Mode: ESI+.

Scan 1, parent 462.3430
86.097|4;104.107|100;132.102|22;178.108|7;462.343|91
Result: Composition C24H48NO7+; not identified further. Confidence 0.90. RT = 9.9 min.
Fragment ions: 462.343 precursor; 178.108 C7H16NO4+; 132.102 C6H14NO2+; 104.107 C5H14NO+; 86.097 C5H12N+

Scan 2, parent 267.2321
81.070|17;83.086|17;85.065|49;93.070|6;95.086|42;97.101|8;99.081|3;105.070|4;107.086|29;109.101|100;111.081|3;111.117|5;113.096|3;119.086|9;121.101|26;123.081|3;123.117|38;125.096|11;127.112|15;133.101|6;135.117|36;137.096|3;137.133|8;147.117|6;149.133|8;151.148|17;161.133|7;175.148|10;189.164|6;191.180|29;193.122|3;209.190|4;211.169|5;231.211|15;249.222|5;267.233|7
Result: Ion C17H31O2+, likely [M+H]+ of C17H30O2; structure open. Confidence 0.80. RT = 10.4 min.
Fragment ions: 267.233 precursor; 249.222 C17H29O+ loss of H2O; 231.211 C17H27+ loss of 2 H2O; 211.169 C13H23O2+ loss of C4H8; 191.180 C14H23+ loss of C3H8O2; 189.164 C14H21+ loss of C3H10O2; 151.148 C11H19+; 149.133 C11H17+; 137.133 C10H17+; 135.117 C10H15+; 133.101 C10H13+; 127.112 C8H15O+; 125.096 C8H13O+; 123.117 C9H15+; 121.101 C9H13+; 119.086 C9H11+; 111.117 C8H15+; 109.101 C8H13+; 107.086 C8H11+; 97.101 C7H13+; 95.086 C7H11+; 93.070 C7H9+; 85.065 C5H9O+; 83.086 C6H11+; 81.070 C6H9+

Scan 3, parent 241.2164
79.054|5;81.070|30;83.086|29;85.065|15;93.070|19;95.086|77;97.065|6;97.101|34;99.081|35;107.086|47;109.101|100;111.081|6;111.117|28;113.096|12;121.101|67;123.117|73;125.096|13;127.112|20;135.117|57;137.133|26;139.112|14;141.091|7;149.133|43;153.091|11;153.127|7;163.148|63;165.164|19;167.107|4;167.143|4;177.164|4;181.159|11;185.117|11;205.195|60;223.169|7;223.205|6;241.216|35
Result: Ion C15H29O2+, likely [M+H]+ of C15H28O2; structure open. Confidence 0.87. RT = 10.1 min.
Fragment ions: 241.216 precursor; 223.205 C15H27O+ loss of H2O; 205.195 C15H25+ loss of 2 H2O; 181.159 C12H21O+ loss of C3H8O; 177.164 C13H21+ loss of C2H8O2; 167.143 C11H19O+ loss of C4H10O; 165.164 C12H21+ loss of C3H8O2; 163.148 C12H19+ loss of C3H10O2; 153.127 C10H17O+ loss of C5H12O; 141.091 C8H13O2+; 139.112 C9H15O+; 137.133 C10H17+; 127.112 C8H15O+; 125.096 C8H13O+; 123.117 C9H15+; 121.101 C9H13+; 113.096 C7H13O+; 111.117 C8H15+; 111.081 C7H11O+; 109.101 C8H13+; 107.086 C8H11+; 99.081 C6H11O+; 97.101 C7H13+; 97.065 C6H9O+; 95.086 C7H11+; 93.070 C7H9+; 85.065 C5H9O+; 83.086 C6H11+; 81.070 C6H9+; 79.054 C6H7+

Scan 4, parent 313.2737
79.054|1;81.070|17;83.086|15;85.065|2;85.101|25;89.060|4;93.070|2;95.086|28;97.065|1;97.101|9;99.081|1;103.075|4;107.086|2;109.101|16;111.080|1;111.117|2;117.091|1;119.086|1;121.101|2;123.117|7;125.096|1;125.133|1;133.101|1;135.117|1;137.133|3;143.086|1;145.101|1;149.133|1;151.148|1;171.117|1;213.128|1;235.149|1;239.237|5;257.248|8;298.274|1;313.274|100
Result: Composition C19H37O3+; not identified further. Likely class: Glycerolipids. Confidence 1.00. RT = 10.3 min.
Fragment ions: 313.274 precursor; 257.248 C16H33O2+ loss of C3H4O; 239.237 C16H31O+ loss of C3H6O2; 151.148 C11H19+; 145.101 C11H13+; 137.133 C10H17+; 135.117 C10H15+; 123.117 C9H15+; 121.101 C9H13+; 119.086 C9H11+; 117.091 C6H13O2+; 111.117 C8H15+; 109.101 C8H13+; 107.086 C8H11+; 103.075 C5H11O2+; 97.101 C7H13+; 95.086 C7H11+; 93.070 C7H9+; 85.101 C6H13+; 85.065 C5H9O+; 83.086 C6H11+; 81.070 C6H9+; 79.054 C6H7+

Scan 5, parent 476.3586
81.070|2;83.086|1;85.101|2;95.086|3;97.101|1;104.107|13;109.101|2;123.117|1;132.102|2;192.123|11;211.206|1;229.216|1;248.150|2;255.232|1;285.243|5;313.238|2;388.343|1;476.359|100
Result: Best ion formula, uncertain: C25H50NO7+. Confidence 0.61. RT = 10.4 min.
Fragment ions: 476.359 precursor; 388.343 C22H46NO4+ loss of C3H4O3; 313.238 C18H33O4+; 285.243 C17H33O3+; 255.232 C16H31O2+; 248.150 C11H22NO5+; 229.216 C14H29O2+; 211.206 C14H27O+; 192.123 C8H18NO4+; 132.102 C6H14NO2+; 123.117 C9H15+; 109.101 C8H13+; 104.107 C5H14NO+; 97.101 C7H13+; 95.086 C7H11+; 85.101 C6H13+; 83.086 C6H11+; 81.070 C6H9+

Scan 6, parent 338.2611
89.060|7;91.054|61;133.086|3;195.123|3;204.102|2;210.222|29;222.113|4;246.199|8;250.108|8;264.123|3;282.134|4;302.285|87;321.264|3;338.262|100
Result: Composition C21H37ClN+; not identified further. Likely class: Benzene and substituted derivatives. Confidence 1.00. RT = 10.0 min.
Fragment ions: 338.262 precursor; 302.285 C21H36N+ loss of HCl; 246.199 C14H29ClN+ loss of C7H8; 210.222 C14H28N+; 91.054 C7H7+

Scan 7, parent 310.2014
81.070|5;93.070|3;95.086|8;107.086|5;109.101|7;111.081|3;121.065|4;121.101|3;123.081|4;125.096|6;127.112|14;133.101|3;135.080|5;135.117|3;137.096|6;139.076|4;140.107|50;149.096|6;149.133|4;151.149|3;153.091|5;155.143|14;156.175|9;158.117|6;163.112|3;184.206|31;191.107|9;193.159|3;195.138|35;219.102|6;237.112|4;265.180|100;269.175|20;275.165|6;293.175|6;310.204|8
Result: Composition C17H28NO4+; not identified further. Confidence 0.99. RT = 9.8 min.
Fragment ions: 310.204 precursor; 293.175 C17H25O4+ loss of NH3; 275.165 C17H23O3+ loss of H2O + NH3; 269.175 C15H25O4+ loss of C2H3N; 265.180 C16H25O3+ loss of CH3NO; 237.112 C13H17O4+ loss of C4H11N; 195.138 C12H19O2+; 191.107 C12H15O2+; 158.117 C8H16NO2+; 156.175 C10H22N+; 155.143 C10H19O+; 153.091 C9H13O2+; 149.096 C10H13O+; 137.096 C9H13O+; 135.080 C9H11O+; 127.112 C8H15O+; 125.096 C8H13O+; 121.065 C8H9O+; 109.101 C8H13+; 107.086 C8H11+; 95.086 C7H11+; 81.070 C6H9+

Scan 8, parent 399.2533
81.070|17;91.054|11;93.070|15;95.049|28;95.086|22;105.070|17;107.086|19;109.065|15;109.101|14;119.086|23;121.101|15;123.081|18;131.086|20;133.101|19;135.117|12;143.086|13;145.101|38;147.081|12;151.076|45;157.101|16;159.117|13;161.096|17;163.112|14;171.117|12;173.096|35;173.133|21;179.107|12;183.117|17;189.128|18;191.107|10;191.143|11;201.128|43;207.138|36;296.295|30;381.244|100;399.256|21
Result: Ion C25H35O4+, likely [M+H]+ of C25H34O4; structure open. Confidence 0.77. RT = 9.8 min.
Fragment ions: 399.256 precursor; 381.244 C25H33O3+ loss of H2O; 207.138 C13H19O2+; 201.128 C14H17O+; 191.143 C13H19O+; 191.107 C12H15O2+; 189.128 C13H17O+; 183.117 C14H15+; 179.107 C11H15O2+; 173.133 C13H17+; 173.096 C12H13O+; 171.117 C13H15+; 163.112 C11H15O+; 161.096 C11H13O+; 159.117 C12H15+; 157.101 C12H13+; 151.076 C9H11O2+; 147.081 C10H11O+; 145.101 C11H13+; 143.086 C11H11+; 135.117 C10H15+; 133.101 C10H13+; 131.086 C10H11+; 123.081 C8H11O+; 121.101 C9H13+; 119.086 C9H11+; 109.101 C8H13+; 109.065 C7H9O+; 107.086 C8H11+; 105.070 C8H9+; 95.086 C7H11+; 95.049 C6H7O+; 93.070 C7H9+; 91.054 C7H7+; 81.070 C6H9+

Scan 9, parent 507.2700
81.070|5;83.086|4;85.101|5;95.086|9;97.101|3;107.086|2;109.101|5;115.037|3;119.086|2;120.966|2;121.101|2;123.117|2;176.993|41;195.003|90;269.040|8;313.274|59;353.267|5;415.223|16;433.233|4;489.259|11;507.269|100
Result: [M+Na]+ of LPG 16:0, C22H45O9P. Confidence 0.93. RT = 10.5 min.
Fragment ions: 507.269 precursor; 489.259 C22H43NaO8P+ loss of H2O; 433.233 C19H39NaO7P+ loss of C3H6O2; 415.223 C19H37NaO6P+ loss of C3H8O3; 353.267 C19H38NaO4+; 313.274 C19H37O3+; 269.040 C6H15NaO8P+; 195.003 C3H9NaO6P+; 176.993 C3H7NaO5P+; 109.101 C8H13+; 95.086 C7H11+; 85.101 C6H13+; 81.070 C6H9+

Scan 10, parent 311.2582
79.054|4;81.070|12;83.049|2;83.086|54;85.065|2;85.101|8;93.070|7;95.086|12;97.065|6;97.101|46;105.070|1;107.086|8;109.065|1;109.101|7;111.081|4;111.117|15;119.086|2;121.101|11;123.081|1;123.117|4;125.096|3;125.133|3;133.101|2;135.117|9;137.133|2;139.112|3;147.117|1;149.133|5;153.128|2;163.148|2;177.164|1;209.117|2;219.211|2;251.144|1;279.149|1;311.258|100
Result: Composition C19H35O3+; not identified further. Likely class: Glycerolipids. Confidence 1.00. RT = 10.1 min.
Fragment ions: 311.258 precursor; 219.211 C16H27+ loss of C3H8O3; 163.148 C12H19+; 149.133 C11H17+; 139.112 C9H15O+; 137.133 C10H17+; 135.117 C10H15+; 125.133 C9H17+; 125.096 C8H13O+; 123.117 C9H15+; 121.101 C9H13+; 111.117 C8H15+; 111.081 C7H11O+; 109.101 C8H13+; 107.086 C8H11+; 97.101 C7H13+; 97.065 C6H9O+; 95.086 C7H11+; 93.070 C7H9+; 85.101 C6H13+; 83.086 C6H11+; 81.070 C6H9+; 79.054 C6H7+

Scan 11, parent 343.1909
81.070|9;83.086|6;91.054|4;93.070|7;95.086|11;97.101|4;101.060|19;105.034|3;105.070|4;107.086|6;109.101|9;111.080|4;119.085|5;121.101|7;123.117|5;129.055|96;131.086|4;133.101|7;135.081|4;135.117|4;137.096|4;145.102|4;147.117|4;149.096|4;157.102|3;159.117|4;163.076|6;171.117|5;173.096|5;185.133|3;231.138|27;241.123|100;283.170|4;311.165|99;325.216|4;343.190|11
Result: Composition C21H27O4+; not identified further. Confidence 1.00. RT = 10.5 min.
Fragment ions: 343.190 precursor; 311.165 C20H23O3+ loss of CH4O; 283.170 C19H23O2+ loss of C2H4O2; 241.123 C16H17O2+; 231.138 C15H19O2+; 173.096 C12H13O+; 171.117 C13H15+; 163.076 C10H11O2+; 145.102 C11H13+; 135.117 C10H15+; 135.081 C9H11O+; 133.101 C10H13+; 129.055 C6H9O3+; 123.117 C9H15+; 121.101 C9H13+; 119.085 C9H11+; 109.101 C8H13+; 107.086 C8H11+; 101.060 C5H9O2+; 97.101 C7H13+; 95.086 C7H11+; 93.070 C7H9+; 83.086 C6H11+; 81.070 C6H9+

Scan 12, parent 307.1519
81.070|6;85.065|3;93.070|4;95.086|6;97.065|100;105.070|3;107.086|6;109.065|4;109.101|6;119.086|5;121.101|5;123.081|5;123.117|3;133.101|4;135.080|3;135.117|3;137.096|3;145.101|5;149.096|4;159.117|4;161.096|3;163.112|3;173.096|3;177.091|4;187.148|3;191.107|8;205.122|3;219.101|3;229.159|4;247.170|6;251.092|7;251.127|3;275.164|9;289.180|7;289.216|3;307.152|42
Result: Ion C15H24NaO5+, likely [M+Na]+ of C15H24O5; structure open. Confidence 0.94. RT = 10.0 min.
Fragment ions: 307.152 precursor; 191.107 C12H15O2+; 177.091 C11H13O2+; 159.117 C12H15+; 149.096 C10H13O+; 145.101 C11H13+; 133.101 C10H13+; 123.081 C8H11O+; 121.101 C9H13+; 119.086 C9H11+; 109.101 C8H13+; 109.065 C7H9O+; 107.086 C8H11+; 97.065 C6H9O+; 95.086 C7H11+; 93.070 C7H9+; 81.070 C6H9+

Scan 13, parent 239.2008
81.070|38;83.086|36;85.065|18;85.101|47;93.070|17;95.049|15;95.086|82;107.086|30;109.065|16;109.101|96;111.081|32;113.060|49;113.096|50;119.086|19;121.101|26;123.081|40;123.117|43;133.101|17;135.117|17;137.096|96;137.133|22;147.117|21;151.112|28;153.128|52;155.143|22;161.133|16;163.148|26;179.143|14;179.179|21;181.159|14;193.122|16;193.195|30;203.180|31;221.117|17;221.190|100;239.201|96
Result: Ion C15H27O2+, likely [M+H]+ of C15H26O2; structure open. Confidence 0.74. RT = 10.0 min.
Fragment ions: 239.201 precursor; 221.190 C15H25O+ loss of H2O; 203.180 C15H23+ loss of 2 H2O; 193.195 C14H25+ loss of CH2O2; 181.159 C12H21O+ loss of C3H6O; 179.179 C13H23+ loss of C2H4O2; 179.143 C12H19O+ loss of C3H8O; 163.148 C12H19+ loss of C3H8O2; 161.133 C12H17+ loss of C3H10O2; 155.143 C10H19O+ loss of C5H8O; 153.128 C10H17O+ loss of C5H10O; 151.112 C10H15O+ loss of C5H12O; 137.133 C10H17+; 137.096 C9H13O+; 135.117 C10H15+; 123.117 C9H15+; 123.081 C8H11O+; 121.101 C9H13+; 119.086 C9H11+; 113.096 C7H13O+; 113.060 C6H9O2+; 111.081 C7H11O+; 109.101 C8H13+; 109.065 C7H9O+; 107.086 C8H11+; 95.086 C7H11+; 95.049 C6H7O+; 93.070 C7H9+; 85.101 C6H13+; 85.065 C5H9O+; 83.086 C6H11+; 81.070 C6H9+

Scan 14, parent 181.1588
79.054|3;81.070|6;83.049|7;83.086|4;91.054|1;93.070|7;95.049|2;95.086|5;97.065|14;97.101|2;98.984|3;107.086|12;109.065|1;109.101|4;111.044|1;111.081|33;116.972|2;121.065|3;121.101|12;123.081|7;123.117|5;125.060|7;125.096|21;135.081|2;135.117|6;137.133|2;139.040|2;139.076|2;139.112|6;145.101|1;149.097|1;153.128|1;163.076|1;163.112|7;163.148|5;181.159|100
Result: Composition C12H21O+; not identified further. Confidence 1.00. RT = 9.9 min.
Fragment ions: 181.159 precursor; 163.148 C12H19+ loss of H2O; 139.112 C9H15O+ loss of C3H6; 137.133 C10H17+ loss of C2H4O; 135.117 C10H15+ loss of C2H6O; 125.096 C8H13O+ loss of C4H8; 123.117 C9H15+ loss of C3H6O; 123.081 C8H11O+ loss of C4H10; 121.101 C9H13+ loss of C3H8O; 111.081 C7H11O+ loss of C5H10; 109.101 C8H13+ loss of C4H8O; 107.086 C8H11+ loss of C4H10O; 97.101 C7H13+ loss of C5H8O; 97.065 C6H9O+ loss of C6H12; 95.086 C7H11+ loss of C5H10O; 95.049 C6H7O+ loss of C6H14; 93.070 C7H9+ loss of C5H12O; 83.086 C6H11+ loss of C6H10O; 83.049 C5H7O+ loss of C7H14; 81.070 C6H9+; 79.054 C6H7+

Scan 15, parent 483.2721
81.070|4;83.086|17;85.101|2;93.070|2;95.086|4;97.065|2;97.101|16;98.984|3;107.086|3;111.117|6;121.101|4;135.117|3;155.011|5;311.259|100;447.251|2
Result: Ion C22H44O9P+, likely [M+H]+ of C22H43O9P; structure open. Likely class: Glycerophospholipids. Confidence 0.99. RT = 10.1 min.
Fragment ions: 311.259 C19H35O3+; 155.011 C3H8O5P+; 121.101 C9H13+; 111.117 C8H15+; 97.101 C7H13+; 83.086 C6H11+; 81.070 C6H9+

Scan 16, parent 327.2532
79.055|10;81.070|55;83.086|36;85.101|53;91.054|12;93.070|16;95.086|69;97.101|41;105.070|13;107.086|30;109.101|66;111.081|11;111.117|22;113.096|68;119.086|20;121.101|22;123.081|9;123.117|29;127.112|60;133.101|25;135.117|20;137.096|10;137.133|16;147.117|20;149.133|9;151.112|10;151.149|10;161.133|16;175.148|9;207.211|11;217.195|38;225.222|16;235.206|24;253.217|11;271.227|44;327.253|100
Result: Composition C19H35O4+; not identified further. Confidence 1.00. RT = 10.0 min.
Fragment ions: 327.253 precursor; 271.227 C16H31O3+ loss of C3H4O; 253.217 C16H29O2+ loss of C3H6O2; 235.206 C16H27O+ loss of C3H8O3; 225.222 C15H29O+; 217.195 C16H25+; 207.211 C15H27+; 175.148 C13H19+; 161.133 C12H17+; 151.149 C11H19+; 151.112 C10H15O+; 149.133 C11H17+; 147.117 C11H15+; 137.133 C10H17+; 137.096 C9H13O+; 135.117 C10H15+; 133.101 C10H13+; 127.112 C8H15O+; 123.117 C9H15+; 123.081 C8H11O+; 121.101 C9H13+; 119.086 C9H11+; 113.096 C7H13O+; 111.117 C8H15+; 111.081 C7H11O+; 109.101 C8H13+; 107.086 C8H11+; 105.070 C8H9+; 97.101 C7H13+; 95.086 C7H11+; 93.070 C7H9+; 91.054 C7H7+; 85.101 C6H13+; 83.086 C6H11+; 81.070 C6H9+; 79.055 C6H7+

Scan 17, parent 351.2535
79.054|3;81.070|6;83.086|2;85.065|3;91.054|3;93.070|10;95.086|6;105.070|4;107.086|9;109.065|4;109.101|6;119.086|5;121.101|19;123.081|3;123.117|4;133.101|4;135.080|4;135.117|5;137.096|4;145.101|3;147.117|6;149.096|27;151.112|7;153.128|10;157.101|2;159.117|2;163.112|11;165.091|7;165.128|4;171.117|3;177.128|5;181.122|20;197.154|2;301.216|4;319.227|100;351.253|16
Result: Ion C21H35O4+, likely [M+H]+ of C21H34O4; structure open. Confidence 0.75. RT = 10.6 min.
Fragment ions: 351.253 precursor; 319.227 C20H31O3+ loss of CH4O; 181.122 C11H17O2+; 177.128 C12H17O+; 165.091 C10H13O2+; 163.112 C11H15O+; 153.128 C10H17O+; 151.112 C10H15O+; 149.096 C10H13O+; 147.117 C11H15+; 137.096 C9H13O+; 135.117 C10H15+; 133.101 C10H13+; 121.101 C9H13+; 119.086 C9H11+; 109.101 C8H13+; 109.065 C7H9O+; 107.086 C8H11+; 105.070 C8H9+; 95.086 C7H11+; 93.070 C7H9+; 81.070 C6H9+

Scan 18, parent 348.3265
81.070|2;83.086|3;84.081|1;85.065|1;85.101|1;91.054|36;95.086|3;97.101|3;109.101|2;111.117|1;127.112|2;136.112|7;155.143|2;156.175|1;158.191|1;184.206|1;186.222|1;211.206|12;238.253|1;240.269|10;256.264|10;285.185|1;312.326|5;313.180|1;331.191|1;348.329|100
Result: No annotation. RT = 9.8 min

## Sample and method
Source given for the study: environmental samples
Instrument: Q Exactive
Material: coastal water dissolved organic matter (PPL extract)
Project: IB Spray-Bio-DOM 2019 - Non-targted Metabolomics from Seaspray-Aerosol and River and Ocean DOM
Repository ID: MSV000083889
